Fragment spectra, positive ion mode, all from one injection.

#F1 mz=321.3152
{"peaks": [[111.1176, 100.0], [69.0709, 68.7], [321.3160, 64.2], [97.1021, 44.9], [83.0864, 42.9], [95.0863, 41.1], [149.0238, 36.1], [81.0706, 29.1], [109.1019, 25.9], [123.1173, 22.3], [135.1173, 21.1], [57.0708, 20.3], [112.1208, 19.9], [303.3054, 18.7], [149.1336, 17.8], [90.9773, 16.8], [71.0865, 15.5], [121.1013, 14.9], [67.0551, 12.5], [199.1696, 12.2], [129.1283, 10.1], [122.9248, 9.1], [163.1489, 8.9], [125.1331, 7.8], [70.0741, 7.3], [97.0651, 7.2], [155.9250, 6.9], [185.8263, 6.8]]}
Ion formula C22H41O+; adduct and structure open. Possibly formed in the source. Retention 1553 s. CE 30.
Peak formulas, by exact mass: 57.0708 = C4H9+; 67.0551 = C5H7+; 69.0709 = C5H9+; 71.0865 = C5H11+; 81.0706 = C6H9+; 83.0864 = C6H11+; 95.0863 = C7H11+; 97.0651 = C6H9O+; 97.1021 = C7H13+; 109.1019 = C8H13+; 111.1176 = C8H15+; 121.1013 = C9H13+; 123.1173 = C9H15+ loss of C13H26O; 125.1331 = C9H17+ loss of C13H24O; 129.1283 = C8H17O+ loss of C14H24; 135.1173 = C10H15+ loss of C12H26O; 149.1336 = C11H17+ loss of C11H24O; 163.1489 = C12H19+ loss of C10H22O; 303.3054 = C22H39+ loss of H2O; 321.3160 = C22H41O+ (precursor)

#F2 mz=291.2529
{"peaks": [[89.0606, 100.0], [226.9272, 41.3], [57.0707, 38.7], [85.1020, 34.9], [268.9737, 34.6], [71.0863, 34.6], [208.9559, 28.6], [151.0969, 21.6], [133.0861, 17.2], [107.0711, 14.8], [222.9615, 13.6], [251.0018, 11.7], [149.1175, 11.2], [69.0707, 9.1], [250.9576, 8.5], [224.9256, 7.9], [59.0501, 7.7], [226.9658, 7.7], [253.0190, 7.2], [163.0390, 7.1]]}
C16H35O4+; most likely C16H34O4 as [M+H]+. No structure assigned. Likely class: Organooxygen compounds. Retention 539 s. CE 30.
Ranked candidates for C16H34O4 [M+H]+: 2-[2-(2-decoxyethoxy)ethoxy]ethanol, CCCCCCCCCCOCCOCCOCCO (0.54); 2-[2-(2-decan-2-yloxyethoxy)ethoxy]ethanol, CCCCCCCCC(C)OCCOCCOCCO (0.04); something else (0.42)
Peak formulas, by exact mass: 57.0707 = C4H9+; 59.0501 = C3H7O+; 69.0707 = C5H9+; 71.0863 = C5H11+; 85.1020 = C6H13+; 107.0711 = C4H11O3+ loss of C12H24O; 149.1175 = C7H17O3+ loss of C9H18O; 151.0969 = C6H15O4+ loss of C10H20

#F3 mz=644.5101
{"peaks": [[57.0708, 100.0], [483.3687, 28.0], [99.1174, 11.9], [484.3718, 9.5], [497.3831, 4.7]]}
C36H70NO8+; most likely C36H66O8 as [M+NH4]+. No structure assigned. Retention 1823 s. CE 30.
Ranked candidates for C36H66O8 [M+NH4]+: 2,3,4-tris(2-ethylhexanoyloxy)butyl 2-ethylhexanoate, CCCCC(CC)C(=O)OCC(OC(=O)C(CC)CCCC)C(COC(=O)C(CC)CCCC)OC(=O)C(CC)CCCC (0.19); CCCCC(CC)C(=O)OCC(COC(=O)C(CC)CCC)(COC(=O)C(CC)CCCC)COC(=O)C(CC)CCCC (in silico) (0.16); something else (0.65)
Peak formulas, by exact mass: 57.0708 = C4H9+; 99.1174 = C7H15+; 483.3687 = C28H51O6+ loss of C8H19NO2

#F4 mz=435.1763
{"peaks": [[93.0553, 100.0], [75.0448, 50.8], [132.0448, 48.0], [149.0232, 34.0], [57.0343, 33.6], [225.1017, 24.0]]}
Ion formula C21H27N2O8+; adduct and structure open. Another ion of the same compound would help confirm this. Retention 1763 s. CE 30.
Peak formulas, by exact mass: 57.0343 = C3H5O+; 75.0448 = C3H7O2+; 93.0553 = C3H9O3+; 132.0448 = C8H6NO+; 149.0232 = C8H5O3+

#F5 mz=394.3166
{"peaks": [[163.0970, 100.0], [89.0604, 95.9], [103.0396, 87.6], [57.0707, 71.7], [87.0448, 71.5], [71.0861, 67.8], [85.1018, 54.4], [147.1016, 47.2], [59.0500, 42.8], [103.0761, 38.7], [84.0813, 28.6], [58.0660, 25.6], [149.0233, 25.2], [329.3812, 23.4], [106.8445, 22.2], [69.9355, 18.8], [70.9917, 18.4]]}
Ion formula C20H44NO6+; adduct and structure open. Retention 777 s. CE 30.
Peak formulas, by exact mass: 57.0707 = C4H9+; 59.0500 = C3H7O+; 71.0861 = C5H11+; 85.1018 = C6H13+; 87.0448 = C4H7O2+; 89.0604 = C4H9O2+; 103.0396 = C4H7O3+; 103.0761 = C5H11O2+; 147.1016 = C7H15O3+; 163.0970 = C7H15O4+

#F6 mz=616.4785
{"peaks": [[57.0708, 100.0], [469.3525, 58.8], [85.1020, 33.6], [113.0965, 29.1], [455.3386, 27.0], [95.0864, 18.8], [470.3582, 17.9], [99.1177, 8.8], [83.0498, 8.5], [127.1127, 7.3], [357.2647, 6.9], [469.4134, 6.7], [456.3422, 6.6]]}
C34H66NO8+; most likely C34H62O8 as [M+NH4]+. No structure assigned. Retention 1747 s. CE 30.
Ranked candidates for C34H62O8 [M+NH4]+: CCCCCCCC(=O)OCC(COC(=O)CCCCCC)(COC(=O)CCCCCC)COC(=O)CCCCCC (in silico) (0.14); CCCCCCCC(=O)OCC(COC(=O)CCCCC)(COC(=O)CCCCCC)COC(=O)CCCCCCC (0.06); something else (0.80)
Peak formulas, by exact mass: 57.0708 = C4H9+; 83.0498 = C5H7O+; 85.1020 = C6H13+; 95.0864 = C7H11+; 99.1177 = C7H15+; 113.0965 = C7H13O+; 127.1127 = C8H15O+; 357.2647 = C20H37O5+; 455.3386 = C26H47O6+ loss of C8H19NO2; 469.3525 = C27H49O6+ loss of C7H17NO2

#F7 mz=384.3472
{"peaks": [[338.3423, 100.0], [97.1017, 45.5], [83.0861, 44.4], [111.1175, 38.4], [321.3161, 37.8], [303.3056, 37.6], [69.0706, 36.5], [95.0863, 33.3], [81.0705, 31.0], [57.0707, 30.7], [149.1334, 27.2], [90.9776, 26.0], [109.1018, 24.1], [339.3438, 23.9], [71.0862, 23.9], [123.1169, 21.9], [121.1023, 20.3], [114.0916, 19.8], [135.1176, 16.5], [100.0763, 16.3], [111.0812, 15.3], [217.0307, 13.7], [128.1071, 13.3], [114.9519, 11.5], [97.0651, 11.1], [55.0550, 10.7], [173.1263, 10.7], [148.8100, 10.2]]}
C23H46NO3+; most likely C23H45NO3 as [M+H]+. No structure assigned. Retention 1203 s. CE 30.
Peak formulas, by exact mass: 55.0550 = C4H7+; 57.0707 = C4H9+; 69.0706 = C5H9+; 71.0862 = C5H11+; 81.0705 = C6H9+; 83.0861 = C6H11+; 95.0863 = C7H11+; 97.0651 = C6H9O+; 97.1017 = C7H13+; 100.0763 = C5H10NO+; 109.1018 = C8H13+; 111.0812 = C7H11O+; 111.1175 = C8H15+; 114.0916 = C6H12NO+; 121.1023 = C9H13+; 123.1169 = C9H15+; 128.1071 = C7H14NO+; 135.1176 = C10H15+; 149.1334 = C11H17+; 303.3056 = C22H39+ loss of CH7NO3; 321.3161 = C22H41O+ loss of CH5NO2; 338.3423 = C22H44NO+ loss of CH2O2

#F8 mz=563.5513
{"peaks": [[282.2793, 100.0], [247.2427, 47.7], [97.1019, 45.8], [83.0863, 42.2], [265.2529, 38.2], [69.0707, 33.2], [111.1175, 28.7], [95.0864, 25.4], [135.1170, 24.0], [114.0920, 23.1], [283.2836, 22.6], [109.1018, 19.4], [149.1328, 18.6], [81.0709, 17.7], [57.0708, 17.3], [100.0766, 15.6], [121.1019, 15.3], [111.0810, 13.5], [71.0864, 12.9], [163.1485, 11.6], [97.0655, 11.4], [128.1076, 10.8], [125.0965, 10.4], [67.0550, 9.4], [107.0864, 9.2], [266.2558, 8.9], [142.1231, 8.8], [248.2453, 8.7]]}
Ion formula C36H71N2O2+; adduct and structure open. Likely class: Fatty Acyls. Retention 1076 s. CE 30.
Peak formulas, by exact mass: 57.0708 = C4H9+; 67.0550 = C5H7+; 69.0707 = C5H9+; 71.0864 = C5H11+; 81.0709 = C6H9+; 83.0863 = C6H11+; 95.0864 = C7H11+; 97.0655 = C6H9O+; 97.1019 = C7H13+; 100.0766 = C5H10NO+; 107.0864 = C8H11+; 109.1018 = C8H13+; 111.0810 = C7H11O+; 111.1175 = C8H15+; 114.0920 = C6H12NO+; 121.1019 = C9H13+; 125.0965 = C8H13O+; 128.1076 = C7H14NO+; 135.1170 = C10H15+; 142.1231 = C8H16NO+; 149.1328 = C11H17+; 163.1485 = C12H19+; 247.2427 = C18H31+; 265.2529 = C18H33O+; 282.2793 = C18H36NO+

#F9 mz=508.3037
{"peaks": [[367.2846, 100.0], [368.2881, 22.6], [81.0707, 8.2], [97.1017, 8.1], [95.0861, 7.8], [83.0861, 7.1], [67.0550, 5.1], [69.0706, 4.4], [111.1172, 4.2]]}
Ion formula C24H47NO8P+; adduct and structure open. Likely class: Glycerophospholipids. Retention 911 s. CE 30.
Peak formulas, by exact mass: 67.0550 = C5H7+; 69.0706 = C5H9+; 81.0707 = C6H9+; 83.0861 = C6H11+; 95.0861 = C7H11+; 97.1017 = C7H13+; 111.1172 = C8H15+; 367.2846 = C22H39O4+ loss of C2H8NO4P

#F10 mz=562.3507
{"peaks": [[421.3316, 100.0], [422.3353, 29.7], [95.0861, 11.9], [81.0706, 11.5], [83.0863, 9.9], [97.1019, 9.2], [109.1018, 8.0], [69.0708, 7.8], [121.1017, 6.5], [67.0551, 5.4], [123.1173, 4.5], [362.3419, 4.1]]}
Ion formula C28H53NO8P+; adduct and structure open. Likely class: Glycerophospholipids. Retention 1271 s. CE 30.
Peak formulas, by exact mass: 67.0551 = C5H7+; 69.0708 = C5H9+; 81.0706 = C6H9+; 83.0863 = C6H11+; 95.0861 = C7H11+; 97.1019 = C7H13+; 109.1018 = C8H13+; 121.1017 = C9H13+; 123.1173 = C9H15+; 362.3419 = C24H44NO+; 421.3316 = C26H45O4+ loss of C2H8NO4P

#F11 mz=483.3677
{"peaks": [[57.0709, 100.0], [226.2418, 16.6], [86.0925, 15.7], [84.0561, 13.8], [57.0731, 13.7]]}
Ion formula C28H51O6+; adduct and structure open. Possibly formed in the source. Retention 1822 s. CE 30.
Peak formulas, by exact mass: 57.0709 = C4H9+

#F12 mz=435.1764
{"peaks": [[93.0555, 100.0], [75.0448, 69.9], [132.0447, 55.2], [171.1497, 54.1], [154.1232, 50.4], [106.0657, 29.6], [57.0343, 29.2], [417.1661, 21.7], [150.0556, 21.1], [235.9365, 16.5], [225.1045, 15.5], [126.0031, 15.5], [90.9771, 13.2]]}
Ion formula C21H27N2O8+; adduct and structure open. Another ion of the same compound would help confirm this. Retention 1120 s. CE 30.
Peak formulas, by exact mass: 57.0343 = C3H5O+; 75.0448 = C3H7O2+; 93.0555 = C3H9O3+; 106.0657 = C7H8N+; 126.0031 = CH4NO6+; 132.0447 = C8H6NO+; 150.0556 = C8H8NO2+; 154.1232 = C9H16NO+; 171.1497 = C9H19N2O+; 417.1661 = C21H25N2O7+ loss of H2O

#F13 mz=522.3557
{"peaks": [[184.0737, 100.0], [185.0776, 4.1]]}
Ion formula C26H53NO7P+; adduct and structure open. Likely class: Glycerophospholipids. Retention 819 s. CE 30.
Peak formulas, by exact mass: 184.0737 = C5H15NO4P+

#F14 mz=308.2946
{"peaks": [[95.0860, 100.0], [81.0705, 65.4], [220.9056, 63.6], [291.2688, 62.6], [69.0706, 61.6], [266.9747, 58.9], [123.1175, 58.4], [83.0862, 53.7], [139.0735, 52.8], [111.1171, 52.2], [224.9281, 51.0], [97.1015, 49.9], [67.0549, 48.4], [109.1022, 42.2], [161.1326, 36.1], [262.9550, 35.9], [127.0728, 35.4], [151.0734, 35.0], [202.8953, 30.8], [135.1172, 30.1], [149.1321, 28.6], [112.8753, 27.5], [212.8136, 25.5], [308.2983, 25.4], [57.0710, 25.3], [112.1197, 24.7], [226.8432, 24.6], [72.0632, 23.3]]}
Ion formula C20H38NO+; adduct and structure open. Retention 1144 s. CE 30.
Peak formulas, by exact mass: 57.0710 = C4H9+; 67.0549 = C5H7+; 69.0706 = C5H9+; 81.0705 = C6H9+; 83.0862 = C6H11+; 95.0860 = C7H11+; 97.1015 = C7H13+; 109.1022 = C8H13+ loss of C12H25NO; 111.1171 = C8H15+ loss of C12H23NO; 123.1175 = C9H15+ loss of C11H23NO; 135.1172 = C10H15+ loss of C10H23NO; 149.1321 = C11H17+ loss of C9H21NO; 161.1326 = C12H17+ loss of C8H21NO; 291.2688 = C20H35O+ loss of NH3; 308.2983 = C20H38NO+ (precursor)

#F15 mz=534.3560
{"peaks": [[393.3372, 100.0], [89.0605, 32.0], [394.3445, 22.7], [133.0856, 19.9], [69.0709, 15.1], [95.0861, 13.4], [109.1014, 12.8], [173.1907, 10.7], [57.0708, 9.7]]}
[M+H]+ of LPE 22:2, C27H52NO7P (rule-based lipid annotation). Retention 1229 s. CE 30.
Peak formulas, by exact mass: 57.0708 = C4H9+; 69.0709 = C5H9+; 95.0861 = C7H11+; 109.1014 = C8H13+; 173.1907 = C11H25O+; 393.3372 = C25H45O3+ loss of C2H8NO4P; 394.3445 = C21H49NO3P+ loss of C6H4O4

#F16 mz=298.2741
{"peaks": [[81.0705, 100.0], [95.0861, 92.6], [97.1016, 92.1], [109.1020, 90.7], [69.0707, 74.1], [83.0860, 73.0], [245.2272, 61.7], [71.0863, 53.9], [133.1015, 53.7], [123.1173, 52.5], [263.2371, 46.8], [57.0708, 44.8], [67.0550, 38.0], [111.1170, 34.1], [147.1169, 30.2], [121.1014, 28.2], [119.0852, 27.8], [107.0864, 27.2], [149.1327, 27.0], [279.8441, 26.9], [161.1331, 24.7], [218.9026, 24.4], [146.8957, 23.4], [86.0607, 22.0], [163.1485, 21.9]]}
Ion formula C18H36NO2+; adduct and structure open. Retention 612 s. CE 30.
Peak formulas, by exact mass: 57.0708 = C4H9+; 67.0550 = C5H7+; 69.0707 = C5H9+; 71.0863 = C5H11+; 81.0705 = C6H9+; 83.0860 = C6H11+; 86.0607 = C4H8NO+; 95.0861 = C7H11+; 97.1016 = C7H13+; 107.0864 = C8H11+ loss of C10H25NO2; 109.1020 = C8H13+ loss of C10H23NO2; 111.1170 = C8H15+ loss of C10H21NO2; 119.0852 = C9H11+ loss of C9H25NO2; 121.1014 = C9H13+ loss of C9H23NO2; 123.1173 = C9H15+ loss of C9H21NO2; 133.1015 = C10H13+ loss of C8H23NO2; 147.1169 = C11H15+ loss of C7H21NO2; 149.1327 = C11H17+ loss of C7H19NO2; 161.1331 = C12H17+ loss of C6H19NO2; 163.1485 = C12H19+ loss of C6H17NO2; 245.2272 = C18H29+ loss of 2 H2O + NH3; 263.2371 = C18H31O+ loss of H2O + NH3

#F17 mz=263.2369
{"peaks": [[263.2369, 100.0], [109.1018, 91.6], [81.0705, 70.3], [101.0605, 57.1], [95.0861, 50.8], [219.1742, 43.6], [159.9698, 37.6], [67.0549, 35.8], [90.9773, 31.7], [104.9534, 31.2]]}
Ion formula C18H31O+; adduct and structure open. Retention 883 s. CE 30.
Peak formulas, by exact mass: 67.0549 = C5H7+ loss of C13H24O; 81.0705 = C6H9+ loss of C12H22O; 95.0861 = C7H11+ loss of C11H20O; 109.1018 = C8H13+ loss of C10H18O; 219.1742 = C15H23O+ loss of C3H8; 263.2369 = C18H31O+ (precursor)

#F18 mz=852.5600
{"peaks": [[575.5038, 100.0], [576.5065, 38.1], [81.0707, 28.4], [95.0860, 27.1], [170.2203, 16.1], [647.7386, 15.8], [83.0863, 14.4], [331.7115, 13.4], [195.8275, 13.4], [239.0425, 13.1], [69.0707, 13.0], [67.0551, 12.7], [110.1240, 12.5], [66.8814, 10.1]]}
Fragments are those of a phosphatidylinositol. Mass fits PI 34:2, C43H79O13P, as [M+NH4]+. Retention 1849 s. CE 30.
Peak formulas, by exact mass: 67.0551 = C5H7+; 69.0707 = C5H9+; 81.0707 = C6H9+; 83.0863 = C6H11+; 95.0860 = C7H11+; 239.0425 = C10H9NO6+•; 575.5038 = C37H67O4+

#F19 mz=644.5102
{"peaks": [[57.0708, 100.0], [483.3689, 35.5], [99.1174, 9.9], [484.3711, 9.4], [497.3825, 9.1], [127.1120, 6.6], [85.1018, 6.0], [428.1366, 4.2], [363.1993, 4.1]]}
C36H70NO8+; most likely C36H66O8 as [M+NH4]+. No structure assigned. Retention 1857 s. CE 30.
Ranked candidates for C36H66O8 [M+NH4]+: 2,3,4-tris(2-ethylhexanoyloxy)butyl 2-ethylhexanoate, CCCCC(CC)C(=O)OCC(OC(=O)C(CC)CCCC)C(COC(=O)C(CC)CCCC)OC(=O)C(CC)CCCC (0.19); CCCCC(CC)C(=O)OCC(COC(=O)C(CC)CCC)(COC(=O)C(CC)CCCC)COC(=O)C(CC)CCCC (in silico) (0.16); something else (0.65)
Peak formulas, by exact mass: 57.0708 = C4H9+; 85.1018 = C6H13+; 99.1174 = C7H15+; 127.1120 = C8H15O+; 483.3689 = C28H51O6+ loss of C8H19NO2

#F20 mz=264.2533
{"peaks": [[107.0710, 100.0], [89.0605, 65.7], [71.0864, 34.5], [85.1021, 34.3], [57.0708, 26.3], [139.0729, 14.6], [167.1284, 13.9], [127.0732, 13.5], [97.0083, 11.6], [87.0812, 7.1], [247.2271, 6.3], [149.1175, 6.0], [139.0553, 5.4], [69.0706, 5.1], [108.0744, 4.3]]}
C14H34NO3+; most likely C14H30O3 as [M+NH4]+. No structure assigned. Retention 539 s. CE 30.
Ranked candidates for C14H30O3 [M+NH4]+: 2-(2-decoxyethoxy)ethanol, CCCCCCCCCCOCCOCCO (0.24); 2-[2-(8-methylnonoxy)ethoxy]ethanol, CC(C)CCCCCCCOCCOCCO (0.08); 2-[2-(7-methylnonoxy)ethoxy]ethanol, CCC(C)CCCCCCOCCOCCO (0.04); something else (0.64)
Peak formulas, by exact mass: 57.0708 = C4H9+; 69.0706 = C5H9+ loss of C9H25NO3; 71.0864 = C5H11+ loss of C9H23NO3; 85.1021 = C6H13+ loss of C8H21NO3; 87.0812 = C5H11O+ loss of C9H23NO2; 107.0710 = C4H11O3+ loss of C10H23N; 149.1175 = C7H17O3+ loss of C7H17N; 247.2271 = C14H31O3+ loss of NH3

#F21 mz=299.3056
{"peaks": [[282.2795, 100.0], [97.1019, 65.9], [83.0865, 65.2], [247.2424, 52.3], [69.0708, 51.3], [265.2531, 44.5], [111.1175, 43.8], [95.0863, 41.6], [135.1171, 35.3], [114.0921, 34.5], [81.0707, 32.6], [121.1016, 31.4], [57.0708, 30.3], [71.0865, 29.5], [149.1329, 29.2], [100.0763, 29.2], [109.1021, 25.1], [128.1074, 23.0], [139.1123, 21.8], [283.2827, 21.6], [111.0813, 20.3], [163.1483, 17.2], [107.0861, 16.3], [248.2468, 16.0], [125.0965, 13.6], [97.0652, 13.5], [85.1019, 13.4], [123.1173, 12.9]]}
C18H39N2O+; most likely C18H38N2O as [M+H]+. No structure assigned. Likely class: Fatty Acyls. Retention 1075 s. CE 30.
Peak formulas, by exact mass: 57.0708 = C4H9+; 69.0708 = C5H9+; 71.0865 = C5H11+; 81.0707 = C6H9+; 83.0865 = C6H11+; 85.1019 = C6H13+; 95.0863 = C7H11+; 97.0652 = C6H9O+; 97.1019 = C7H13+; 100.0763 = C5H10NO+ loss of C13H29N; 107.0861 = C8H11+ loss of C10H28N2O; 109.1021 = C8H13+ loss of C10H26N2O; 111.0813 = C7H11O+ loss of C11H28N2; 111.1175 = C8H15+ loss of C10H24N2O; 114.0921 = C6H12NO+ loss of C12H27N; 121.1016 = C9H13+ loss of C9H26N2O; 123.1173 = C9H15+ loss of C9H24N2O; 125.0965 = C8H13O+ loss of C10H26N2; 128.1074 = C7H14NO+ loss of C11H25N; 135.1171 = C10H15+ loss of C8H24N2O; 139.1123 = C9H15O+ loss of C9H24N2; 149.1329 = C11H17+ loss of C7H22N2O; 163.1483 = C12H19+ loss of C6H20N2O; 282.2795 = C18H36NO+ loss of NH3

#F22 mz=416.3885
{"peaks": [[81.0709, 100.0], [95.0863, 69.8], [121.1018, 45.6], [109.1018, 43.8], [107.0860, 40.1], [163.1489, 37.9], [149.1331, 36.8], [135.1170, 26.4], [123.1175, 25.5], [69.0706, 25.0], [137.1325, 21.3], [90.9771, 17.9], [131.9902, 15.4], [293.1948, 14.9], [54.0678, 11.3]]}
Ion formula C28H50NO+; adduct and structure open. Retention 1792 s. CE 30.
Peak formulas, by exact mass: 69.0706 = C5H9+; 81.0709 = C6H9+; 95.0863 = C7H11+; 107.0860 = C8H11+; 109.1018 = C8H13+; 121.1018 = C9H13+; 123.1175 = C9H15+; 135.1170 = C10H15+; 137.1325 = C10H17+; 149.1331 = C11H17+; 163.1489 = C12H19+

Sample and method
Organism listed for the study: Reticulitermes speratus
MS platform: Q Exactive
Sample: tissue: Primary king midgut content; isolate: PKMC_MT552; sex: male; organism: Reticulitermes speratus
Repository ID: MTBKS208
